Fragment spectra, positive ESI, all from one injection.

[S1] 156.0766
≤ 5 %: [82.0524]
5–30 %: [83.0602 [C4H7N2+]; 95.0603 [C5H7N2+]; 93.0447 [C5H5N2+]; 156.0768 [precursor]]
> 30 %: [110.0712 [C5H8N3+ histidine immonium]]
Which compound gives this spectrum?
[M+H]+ of histidine (C6H9N3O2); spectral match. NC(Cc1cnc[nH]1)C(=O)O. RT = 591 s Energy setting: 50.

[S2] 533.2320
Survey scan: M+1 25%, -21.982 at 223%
5–30 %: [319.1369; 70.0651 [C4H8N+]; 308.1225; 209.0563; 474.8571; 385.7221; 88.9175; 72.8874; 365.0940; 61.9180]
> 30 %: [533.2324 [precursor]; 462.1967; 365.1421]
Best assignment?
Likely formula C22H34N6O8 ([M+Na]+, ion C22H34N6NaO8+). (p = 0.94). RT = 591 s Energy setting: 50.
Ranked candidates for C22H34N6O8 [M+Na]+: CC(NC(=O)C1CCCN1C(=O)CNC(=O)C1CC(O)CN1C(=O)C1CCCN1C(=O)CN)C(=O)O: 0.10; something else: 0.90

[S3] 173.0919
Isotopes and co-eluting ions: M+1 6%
≤ 5 %: [69.0700; 84.0806; 127.0864; 58.0650]
5–30 %: [56.0495 [C3H6N+]; 86.0964 [C5H12N+]; 72.0807 [C4H10N+]; 173.0921 [precursor]; 84.0445 [C4H6NO+]; 110.0966; 128.1064; 101.0708 [C4H9N2O+]]
> 30 %: [70.0650 [C4H8N+]; 116.0705 [C5H10NO2+]]
Best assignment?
[M+H]+ of C7H12N2O3: Glycyl-L-proline, NCC(=O)N1CCCC1C(=O)O, or an isomer much like it. Likely class: Carboxylic acids and derivatives. (p = 0.94). RT = 593 s Energy setting: 50.
Ranked candidates for C7H12N2O3 [M+H]+: Glycyl-L-proline, NCC(=O)N1CCCC1C(=O)O: 0.94; something else: 0.06

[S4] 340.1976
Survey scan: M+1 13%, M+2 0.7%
≤ 5 %: [223.1555 [C11H19N4O+]; 156.0764 [C6H10N3O2+]; 178.1337 [C10H16N3+]; 95.0601 [C5H7N2+]; 93.0448 [C5H5N2+]; 138.0657 [C6H8N3O+]; 69.0698]
5–30 %: [227.1138 [C9H15N4O3+]; 166.0609 [C7H8N3O2+]; 86.0963 [C5H12N+]; 251.1498 [C12H19N4O2+]; 83.0602 [C4H7N2+]; 234.1237; 209.1024 [C9H13N4O2+]]
> 30 %: [110.0712 [C5H8N3+]]
Identity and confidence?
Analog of Histidinyl-Isoleucine (CCC(C)C(NC(=O)C(N)Cc1c[nH]cn1)C(=O)O); mass difference +71.0371, +C3H5NO. (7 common, 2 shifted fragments) Ion C15H26N5O4+, neutral C15H25N5O4. Probably an alanine-size residue added; the site is not known. Treat the relationship as a lead only. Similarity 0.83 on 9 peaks. RT = 593 s Energy setting: 50.

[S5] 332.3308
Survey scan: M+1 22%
≤ 5 %: [112.0868; 178.9993; 126.8762; 86.0959; 211.7655; 131.8253]
5–30 %: [70.0649 [C4H8N+]; 240.2685 [C16H34N+]; 84.0807 [C5H10N+]; 158.0603]
> 30 %: [91.0542 [C7H7+]; 58.0651 [C3H8N+]; 332.3311 [precursor]]
Annotation?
The ion is C23H42N+. (p = 1.00). RT = 592 s Energy setting: 50.

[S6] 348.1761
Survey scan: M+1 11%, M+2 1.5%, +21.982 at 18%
5–30 %: [84.0442 [C4H6NO+]; 270.8682; 172.9519]
> 30 %: [72.0807 [C4H10N+]; 174.1321; 74.0600 [C3H8NO+]; 173.1294; 73.0839; 56.0494 [C3H6N+]; 101.0709 [C4H9N2O+]]
Best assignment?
Likely formula C14H25N3O7 ([M+H]+, ion C14H26N3O7+). (p = 0.91). RT = 592 s Energy setting: 50.
Ranked candidates for C14H25N3O7 [M+H]+: Thr-Glu-Val, CC(C)C(NC(=O)C(CCC(=O)O)NC(=O)C(N)C(C)O)C(=O)O: 0.41; Thr-Val-Glu, CC(C)C(NC(=O)C(N)C(C)O)C(=O)NC(CCC(=O)O)C(=O)O: 0.05; Val-Thr-Glu, CC(C)C(N)C(=O)NC(C(=O)NC(CCC(=O)O)C(=O)O)C(C)O: 0.05; something else: 0.49

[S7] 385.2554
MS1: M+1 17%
≤ 5 %: [368.2307; 271.1754; 211.1443; 130.0978; 156.1130; 112.0870; 72.0807; 115.0867]
5–30 %: [175.1190 [C6H15N4O2+]; 385.2560 [precursor]; 86.0963 [C5H12N+]; 183.1490 [C10H19N2O+]; 116.0706 [C5H10NO2+]; 60.0556; 158.0926 [C6H12N3O2+]]
> 30 %: [70.0650 [C4H8N+]]
Annotation?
Likely formula C17H32N6O4 ([M+H]+, ion C17H33N6O4+). (p = 1.00). RT = 594 s Energy setting: 50.
Ranked candidates for C17H32N6O4 [M+H]+: prolylisoleucylarginine, CCC(C)C(NC(=O)C1CCCN1)C(=O)NC(CCCN=C(N)N)C(=O)O: 0.34; Pro-Leu-Arg, CC(C)CC(NC(=O)C1CCCN1)C(=O)NC(CCCN=C(N)N)C(=O)O: 0.05; something else: 0.61

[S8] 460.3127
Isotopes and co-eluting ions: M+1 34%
≤ 5 %: [74.0605 [C3H8NO+]; 185.1655 [C10H21N2O+]; 224.1767; 70.0650 [C4H8N+]]
5–30 %: [130.0861 [C6H12NO2+]; 270.1804 [C13H24N3O3+]]
> 30 %: [84.0807 [C5H10N+]; 129.1021 [C6H13N2O+]; 86.0963 [C5H12N+]; 72.0807 [C4H10N+]]
Which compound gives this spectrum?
Likely formula C21H41N5O6 ([M+H]+, ion C21H42N5O6+). Likely class: Polypeptides. (p = 0.99). RT = 593 s Energy setting: 50.

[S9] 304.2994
≤ 5 %: [130.0501]
5–30 %: [304.2991 [precursor]; 72.0805 [C4H10N+]; 212.2377 [C14H30N+]; 129.1025; 84.0442; 70.0650 [C4H8N+]]
> 30 %: [91.0541 [C7H7+]; 58.0650 [C3H8N+]]
What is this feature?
[M]+ of C21H38N: Benzododecinium, CCCCCCCCCCCC[N+](C)(C)Cc1ccccc1, or an isomer much like it. (p = 0.94). RT = 592 s Energy setting: 50.
Ranked candidates for C21H38N [M]+: Benzododecinium, CCCCCCCCCCCC[N+](C)(C)Cc1ccccc1: 0.94; something else: 0.06

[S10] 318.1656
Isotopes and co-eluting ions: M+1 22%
5–30 %: [102.0550 [C4H8NO2+]; 159.0763 [C6H11N2O3+]; 84.0445 [C4H6NO+]; 74.0237 [C2H4NO2+]]
> 30 %: [86.0963 [C5H12N+]; 205.0823 [C7H13N2O5+]; 90.0551 [C3H8NO2+]]
Identity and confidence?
Likely formula C13H23N3O6 ([M+H]+, ion C13H24N3O6+). (p = 0.97). RT = 592 s Energy setting: 50.
Ranked candidates for C13H23N3O6 [M+H]+: Leu-Asp-Ala, CC(C)CC(N)C(=O)NC(CC(=O)O)C(=O)NC(C)C(=O)O: 0.13; Ile-Asp-Ala, CCC(C)C(N)C(=O)NC(CC(=O)O)C(=O)NC(C)C(=O)O: 0.08; something else: 0.79

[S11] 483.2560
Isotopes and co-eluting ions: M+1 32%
5–30 %: [129.1017 [C6H13N2O+]; 181.0972 [C9H13N2O2+]; 84.0444 [C4H6NO+]; 130.0862 [C6H12NO2+]; 147.1130 [C6H15N2O2+]; 483.2578 [precursor]; 130.0010 [C3H2N2O4+•]; 84.8862]
> 30 %: [70.0651 [C4H8N+]; 84.0807 [C5H10N+]; 209.0919 [C10H13N2O3+]]
What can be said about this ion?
The ion is C21H35N6O7+. (p = 0.96). RT = 591 s Energy setting: 50.

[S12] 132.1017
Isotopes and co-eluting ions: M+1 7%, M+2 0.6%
≤ 5 %: [58.0287 [C2H4NO+]; 68.0495; 84.0445; 41.0386; 132.1017 [precursor]]
5–30 %: [44.0495 [C2H6N+]; 57.0334 [C3H5O+]; 86.0598 [C4H8NO+]; 56.0496 [C3H6N+]; 69.0699 [C5H9+]]
> 30 %: [86.0963 [C5H12N+]]
Best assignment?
The ion is C6H14NO2+. May be an in-source fragment. (p = 1.00). RT = 593 s Energy setting: 50.

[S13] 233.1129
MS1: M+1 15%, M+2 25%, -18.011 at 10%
≤ 5 %: [88.0392]
5–30 %: [70.0287 [C3H4NO+]; 74.0600; 187.1081 [C8H15N2O3+]; 118.0866 [C5H12NO2+]; 86.0965; 55.0543; 141.1015 [C7H13N2O+]; 132.1020]
> 30 %: [72.0807 [C4H10N+]; 74.0235 [C2H4NO2+]]
What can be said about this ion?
Formula C9H16N2O5, ion [M+H]+. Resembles Aspartyl-Valine (O=C(O)CC(N)C(=O)NC(C(=O)O)C(C)C) but not peak for peak; possibly an isomer. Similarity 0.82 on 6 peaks. RT = 592 s Energy setting: 50.

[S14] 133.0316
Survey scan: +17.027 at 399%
≤ 5 %: [110.0415]
5–30 %: [58.9950 [C2H3S+]; 57.0335 [C3H5O+]; 85.0283 [C4H5O2+]; 53.0385 [C4H5+]; 77.0053 [C2H5OS+]; 85.0107 [C4H5S+]; 86.0966; 87.0634]
> 30 %: [61.0106 [C2H5S+]; 87.0262 [C4H7S+]; 133.0317 [precursor]; 44.9793 [CHS+]; 87.0995]
Best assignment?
The ion is C5H9O2S+. (p = 1.00). RT = 591 s Energy setting: 50.

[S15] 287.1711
5–30 %: [116.0705 [C5H10NO2+]; 71.0683; 85.0475; 117.0741; 228.1060; 84.0806 [C5H10N+]; 115.0865 [C5H11N2O+]; 112.0869 [C5H10N3+]; 253.1007; 60.0555; 154.0610 [C6H8N3O2+]; 113.0713 [C5H9N2O+]; 71.0490 [C4H7O+]; 244.1646 [C11H22N3O3+]; 270.1293; 159.0957; 182.1002; 155.0646; 113.0909]
> 30 %: [70.0650 [C4H8N+]; 84.0443 [C4H6NO+]; 110.0711 [C5H8N3+]]
What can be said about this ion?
Likely formula C12H22N4O4 ([M+H]+, ion C12H23N4O4+). (p = 0.93). RT = 593 s Energy setting: 50.

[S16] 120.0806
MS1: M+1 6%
≤ 5 %: [56.0494 [C3H6N+]; 77.0384 [C6H5+]; 95.0491; 42.0337; 105.0447]
5–30 %: [93.0697 [C7H9+]; 91.0539 [C7H7+]; 74.0600]
> 30 %: [120.0806 [precursor]; 103.0541 [C8H7+]]
Which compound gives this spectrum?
The ion is C8H10N+. (p = 1.00). RT = 591 s Energy setting: 50.

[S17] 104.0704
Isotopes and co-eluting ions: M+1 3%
≤ 5 %: [58.0652]
5–30 %: [61.0106; 104.0706 [precursor]; 57.0334 [C3H5O+]; 74.0599 [C3H8NO+]]
> 30 %: [56.0494 [C3H6N+]]
Best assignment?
The ion is C4H10NO2+. (p = 1.00). RT = 591 s Energy setting: 50.

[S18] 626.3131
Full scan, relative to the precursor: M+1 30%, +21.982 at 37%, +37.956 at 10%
≤ 5 %: [268.8375; 138.9726; 279.0285; 319.0931]
5–30 %: [171.0762 [C7H11N2O3+]; 143.0820 [C6H11N2O2+]; 127.0867 [C6H11N2O+]; 86.0965 [C5H12N+]; 155.0819 [C7H11N2O2+]]
> 30 %: [70.0650 [C4H8N+]; 86.0599 [C4H8NO+]; 286.1401; 189.0871 [C7H13N2O4+]]
What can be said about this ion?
The ion is C27H44N7O10+. (p = 0.93). RT = 592 s Energy setting: 50.

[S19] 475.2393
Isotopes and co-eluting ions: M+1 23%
5–30 %: [102.0549 [C4H8NO2+]; 245.0764 [C9H13N2O6+]; 130.0499 [C5H8NO3+]; 70.0284 [C3H4NO+]; 263.0891; 217.0822 [C8H13N2O5+]; 215.1035 [C9H15N2O4+]; 202.7746]
> 30 %: [72.0807 [C4H10N+]; 86.0963 [C5H12N+]; 84.0444 [C4H6NO+]]
Best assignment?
Likely formula C20H34N4O9 ([M+H]+, ion C20H35N4O9+). (p = 0.97). RT = 593 s Energy setting: 50.

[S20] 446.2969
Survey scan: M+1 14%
≤ 5 %: [297.1910; 82.0652; 181.0957]
5–30 %: [72.0807 [C4H10N+]; 216.1332 [C9H18N3O3+]; 60.0444 [C2H6NO+]; 315.2007; 256.1669; 70.0651 [C4H8N+]; 86.0967 [C5H12N+]]
> 30 %: [129.1021 [C6H13N2O+]; 84.0807 [C5H10N+]]
Best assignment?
Likely formula C20H39N5O6 ([M+H]+, ion C20H40N5O6+). (p = 0.99). RT = 591 s Energy setting: 50.

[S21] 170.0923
5–30 %: [83.0604 [C4H7N2+]; 109.0761 [C6H9N2+]; 170.0926 [precursor]; 96.0682; 97.0757 [C5H9N2+]; 56.0495 [C3H6N+]]
> 30 %: [124.0869 [C6H10N3+]]
What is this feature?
Neutral formula C7H11N3O2 ([M+H]+); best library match 1-Methyl-L-histidine, SMILES Cn1cnc(CC(N)C(=O)O)c1. The spectrum does not separate it from alpha-Methylhistidine (CC(N)(Cc1c[nH]cn1)C(=O)O). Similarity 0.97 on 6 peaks. RT = 591 s Energy setting: 50.

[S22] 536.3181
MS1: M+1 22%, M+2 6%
≤ 5 %: [88.0762 [C4H10NO+]]
5–30 %: [211.1560 [C10H19N4O+]; 112.0869 [C5H10N3+]; 136.0757 [C8H10NO+]; 536.3203 [precursor]; 437.2519; 169.1339 [C9H17N2O+]; 72.0807 [C4H10N+]; 420.2272; 115.0867 [C5H11N2O+]; 71.0490 [C4H7O+]; 124.1125 [C8H14N+]; 60.0558]
> 30 %: [70.0650 [C4H8N+]]
Identity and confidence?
Likely formula C25H41N7O6 ([M+H]+, ion C25H42N7O6+). Likely class: Polypeptides. (p = 0.98). RT = 591 s Energy setting: 50.

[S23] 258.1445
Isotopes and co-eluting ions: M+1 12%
≤ 5 %: [111.0548; 167.0453; 98.0963; 56.0494; 150.0920; 154.9859; 129.0654; 140.0541; 153.8530]
5–30 %: [223.1084 [C11H15N2O3+]; 241.1182 [C11H17N2O4+]; 129.1020 [C6H13N2O+]; 195.1128 [C10H15N2O2+]; 139.0502 [C6H7N2O2+]; 112.0758 [C6H10NO+]; 258.1455 [precursor]; 67.0540 [C5H7+]]
> 30 %: [84.0807 [C5H10N+]; 84.0443 [C4H6NO+]]
What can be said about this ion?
Likely formula C11H19N3O4 ([M+H]+, ion C11H20N3O4+). (p = 0.72). RT = 591 s Energy setting: 50.

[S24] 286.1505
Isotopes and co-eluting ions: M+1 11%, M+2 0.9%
≤ 5 %: [129.0662 [C5H9N2O2+]; 113.0710 [C5H9N2O+]; 224.1027 [C10H14N3O3+]; 226.1190]
5–30 %: [227.1023 [C10H15N2O4+]; 112.0868 [C5H10N3+]; 115.0865 [C5H11N2O+]; 154.0611 [C6H8N3O2+]; 158.0923 [C6H12N3O2+]; 252.0979; 175.1189 [C6H15N4O2+]; 60.0556; 269.1242 [C11H17N4O4+]; 72.0809 [C4H10N+]; 71.0490 [C4H7O+]; 181.0967 [C9H13N2O2+]; 88.0755 [C4H10NO+]; 251.1142 [C11H15N4O3+]]
> 30 %: [70.0650 [C4H8N+]; 84.0443 [C4H6NO+]; 286.1509 [precursor]; 116.0705 [C5H10NO2+]]
Annotation?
The ion is C11H20N5O4+. (p = 1.00). RT = 592 s Energy setting: 50.

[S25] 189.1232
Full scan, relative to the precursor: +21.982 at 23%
5–30 %: [66.0046]
> 30 %: [86.0965 [C5H12N+]; 72.0807 [C4H10N+]; 44.0495 [C2H6N+]]
Which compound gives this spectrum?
Likely formula C8H16N2O3 ([M+H]+, ion C8H17N2O3+). (p = 0.93). RT = 592 s Energy setting: 50.
Ranked candidates for C8H16N2O3 [M+H]+: Gly-Ile, CCC(C)C(NC(=O)CN)C(=O)O: 0.29; something else: 0.71

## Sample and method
Species: Escherichia coli
MS platform: Thermo Orbitrap Exploris 240
Material: culture supernatant
Strain: clinical isolate
Time: 4 h
Dose: 4x MIC
Project: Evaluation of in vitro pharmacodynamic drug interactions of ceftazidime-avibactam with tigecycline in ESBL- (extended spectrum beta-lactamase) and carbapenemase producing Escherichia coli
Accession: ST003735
